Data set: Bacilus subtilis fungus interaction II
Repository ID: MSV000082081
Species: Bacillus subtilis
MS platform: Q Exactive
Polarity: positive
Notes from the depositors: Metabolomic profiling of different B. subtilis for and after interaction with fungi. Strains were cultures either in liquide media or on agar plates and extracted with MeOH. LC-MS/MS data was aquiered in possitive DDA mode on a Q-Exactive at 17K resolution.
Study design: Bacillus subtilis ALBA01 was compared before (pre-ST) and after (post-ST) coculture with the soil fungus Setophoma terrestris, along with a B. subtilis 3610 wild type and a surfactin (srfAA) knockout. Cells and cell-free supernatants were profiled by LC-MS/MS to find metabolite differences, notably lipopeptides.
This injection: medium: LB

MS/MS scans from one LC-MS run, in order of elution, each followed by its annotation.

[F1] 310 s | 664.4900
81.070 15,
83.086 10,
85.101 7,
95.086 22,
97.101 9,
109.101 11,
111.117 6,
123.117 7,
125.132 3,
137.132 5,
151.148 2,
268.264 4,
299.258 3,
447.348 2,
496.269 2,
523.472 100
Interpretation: Lipid: PE 30:0 (C35H70NO8P, [M+H]+).
Peaks: m/z 523.472 C33H63O4+; m/z 137.132 C10H17+; m/z 123.117 C9H15+; m/z 111.117 C8H15+; m/z 109.101 C8H13+; m/z 97.101 C7H13+; m/z 95.086 C7H11+; m/z 85.101 C6H13+; m/z 83.086 C6H11+; m/z 81.070 C6H9+

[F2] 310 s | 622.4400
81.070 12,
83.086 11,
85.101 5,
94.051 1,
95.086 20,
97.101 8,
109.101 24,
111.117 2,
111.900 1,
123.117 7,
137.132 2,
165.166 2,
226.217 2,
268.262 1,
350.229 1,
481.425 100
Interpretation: The ion is C32H65NO8P+. Likely class: Glycerophospholipids. Estimated probability 1.00.
Peaks: m/z 481.425 C30H57O4+; m/z 123.117 C9H15+; m/z 109.101 C8H13+; m/z 97.101 C7H13+; m/z 95.086 C7H11+; m/z 85.101 C6H13+; m/z 83.086 C6H11+; m/z 81.070 C6H9+

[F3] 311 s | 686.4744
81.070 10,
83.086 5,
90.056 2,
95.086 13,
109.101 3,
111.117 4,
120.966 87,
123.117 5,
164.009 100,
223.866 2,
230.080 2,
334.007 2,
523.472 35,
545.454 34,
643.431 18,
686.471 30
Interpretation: Likely formula C35H70NO8P ([M+Na]+, ion C35H70NNaO8P+). Estimated probability 0.95.
Peaks: m/z 686.471 C35H70NNaO8P+ precursor; m/z 643.431 C33H65NaO8P+; m/z 545.454 C33H62NaO4+; m/z 164.009 C2H8NNaO4P+; m/z 123.117 C9H15+; m/z 95.086 C7H11+; m/z 83.086 C6H11+; m/z 81.070 C6H9+

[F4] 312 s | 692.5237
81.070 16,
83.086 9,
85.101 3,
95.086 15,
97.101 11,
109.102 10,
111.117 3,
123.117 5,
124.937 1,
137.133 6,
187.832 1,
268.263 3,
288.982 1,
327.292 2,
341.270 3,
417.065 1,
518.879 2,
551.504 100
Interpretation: Level 3: PE 32:0 | C37H74NO8P | [M+H]+. Sum composition; the individual chains are not resolved.
Peaks: m/z 551.504 C35H67O4+; m/z 137.133 C10H17+; m/z 123.117 C9H15+; m/z 109.102 C8H13+; m/z 97.101 C7H13+; m/z 95.086 C7H11+; m/z 83.086 C6H11+; m/z 81.070 C6H9+

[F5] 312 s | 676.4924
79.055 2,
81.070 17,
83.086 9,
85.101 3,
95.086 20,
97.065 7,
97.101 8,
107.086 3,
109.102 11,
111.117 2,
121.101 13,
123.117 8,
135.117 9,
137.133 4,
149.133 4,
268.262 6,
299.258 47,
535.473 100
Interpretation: phosphatidylethanolamine; PE 31:1; C36H70NO8P; [M+H]+. Only the total of carbons and double bonds is known.
Peaks: m/z 535.473 C34H63O4+; m/z 299.258 C18H35O3+; m/z 268.262 C17H34NO+; m/z 135.117 C10H15+; m/z 123.117 C9H15+; m/z 121.101 C9H13+; m/z 109.102 C8H13+; m/z 97.101 C7H13+; m/z 97.065 C6H9O+; m/z 95.086 C7H11+; m/z 83.086 C6H11+; m/z 81.070 C6H9+

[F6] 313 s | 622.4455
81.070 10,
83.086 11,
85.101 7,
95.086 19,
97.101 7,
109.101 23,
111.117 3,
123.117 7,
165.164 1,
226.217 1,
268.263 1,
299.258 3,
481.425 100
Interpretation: Level 3: PE 27:0 | C32H64NO8P | [M+H]+. Sum composition; the individual chains are not resolved.
Peaks: m/z 481.425 C30H57O4+; m/z 123.117 C9H15+; m/z 109.101 C8H13+; m/z 97.101 C7H13+; m/z 95.086 C7H11+; m/z 85.101 C6H13+; m/z 83.086 C6H11+; m/z 81.070 C6H9+

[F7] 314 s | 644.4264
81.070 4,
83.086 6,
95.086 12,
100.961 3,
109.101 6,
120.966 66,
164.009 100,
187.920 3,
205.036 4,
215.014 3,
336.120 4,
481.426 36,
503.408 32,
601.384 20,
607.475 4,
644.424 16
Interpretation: [M+Na]+ of PE 27:0, C32H64NO8P. This ion alone may not settle the call. Estimated probability 0.92.
Peaks: m/z 644.424 C32H64NNaO8P+ precursor; m/z 601.384 C30H59NaO8P+; m/z 503.408 C30H56NaO4+; m/z 481.426 C30H57O4+; m/z 164.009 C2H8NNaO4P+; m/z 109.101 C8H13+; m/z 95.086 C7H11+; m/z 83.086 C6H11+; m/z 81.070 C6H9+

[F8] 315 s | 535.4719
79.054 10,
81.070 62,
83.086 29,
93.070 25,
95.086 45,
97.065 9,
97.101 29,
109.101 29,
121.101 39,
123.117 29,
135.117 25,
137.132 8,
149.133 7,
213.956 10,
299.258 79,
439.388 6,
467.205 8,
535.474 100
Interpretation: Best ion formula, uncertain: C34H63O4+.
Peaks: m/z 535.474 C34H63O4+ precursor; m/z 299.258 C18H35O3+; m/z 149.133 C11H17+; m/z 137.132 C10H17+; m/z 135.117 C10H15+; m/z 123.117 C9H15+; m/z 121.101 C9H13+; m/z 109.101 C8H13+; m/z 97.101 C7H13+; m/z 97.065 C6H9O+; m/z 95.086 C7H11+; m/z 93.070 C7H9+; m/z 83.086 C6H11+; m/z 81.070 C6H9+; m/z 79.054 C6H7+

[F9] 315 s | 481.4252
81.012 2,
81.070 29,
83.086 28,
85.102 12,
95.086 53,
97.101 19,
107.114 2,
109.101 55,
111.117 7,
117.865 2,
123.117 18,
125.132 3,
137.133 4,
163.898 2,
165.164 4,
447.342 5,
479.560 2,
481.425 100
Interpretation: The ion is C30H57O4+. Likely class: Glycerolipids. Estimated probability 0.94.
Peaks: m/z 481.425 C30H57O4+ precursor; m/z 165.164 C12H21+; m/z 137.133 C10H17+; m/z 125.132 C9H17+; m/z 123.117 C9H15+; m/z 111.117 C8H15+; m/z 109.101 C8H13+; m/z 97.101 C7H13+; m/z 95.086 C7H11+; m/z 85.102 C6H13+; m/z 83.086 C6H11+; m/z 81.070 C6H9+

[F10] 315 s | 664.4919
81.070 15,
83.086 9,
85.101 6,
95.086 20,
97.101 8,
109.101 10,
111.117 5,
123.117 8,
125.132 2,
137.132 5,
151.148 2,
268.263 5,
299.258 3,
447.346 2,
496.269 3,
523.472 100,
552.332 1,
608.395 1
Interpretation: [M+H]+ of PE 30:0, C35H70NO8P (rule-based lipid annotation). Sum composition; the individual chains are not resolved.
Peaks: m/z 523.472 C33H63O4+; m/z 268.263 C17H34NO+; m/z 137.132 C10H17+; m/z 123.117 C9H15+; m/z 111.117 C8H15+; m/z 109.101 C8H13+; m/z 97.101 C7H13+; m/z 95.086 C7H11+; m/z 85.101 C6H13+; m/z 83.086 C6H11+; m/z 81.070 C6H9+

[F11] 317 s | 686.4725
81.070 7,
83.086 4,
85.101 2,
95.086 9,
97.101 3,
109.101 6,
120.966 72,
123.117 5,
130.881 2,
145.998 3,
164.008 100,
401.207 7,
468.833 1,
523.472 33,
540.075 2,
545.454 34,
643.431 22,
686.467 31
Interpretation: Likely formula C35H70NO8P ([M+Na]+, ion C35H70NNaO8P+). Estimated probability 0.95.
Peaks: m/z 686.467 C35H70NNaO8P+ precursor; m/z 643.431 C33H65NaO8P+; m/z 545.454 C33H62NaO4+; m/z 401.207 C18H35NaO6P+; m/z 164.008 C2H8NNaO4P+; m/z 123.117 C9H15+; m/z 109.101 C8H13+; m/z 95.086 C7H11+; m/z 83.086 C6H11+; m/z 81.070 C6H9+

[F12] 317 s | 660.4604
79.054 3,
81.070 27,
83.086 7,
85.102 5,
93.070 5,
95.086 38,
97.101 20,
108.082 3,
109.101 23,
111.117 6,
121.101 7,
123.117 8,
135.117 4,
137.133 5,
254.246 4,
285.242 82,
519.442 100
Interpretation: PE 30:2, C35H66NO8P, [M+H]+; phosphatidylethanolamine by its class-specific fragments. Only the total of carbons and double bonds is known.
Peaks: m/z 519.442 C33H59O4+; m/z 285.242 C17H33O3+; m/z 137.133 C10H17+; m/z 123.117 C9H15+; m/z 121.101 C9H13+; m/z 111.117 C8H15+; m/z 109.101 C8H13+; m/z 97.101 C7H13+; m/z 95.086 C7H11+; m/z 93.070 C7H9+; m/z 85.102 C6H13+; m/z 83.086 C6H11+; m/z 81.070 C6H9+
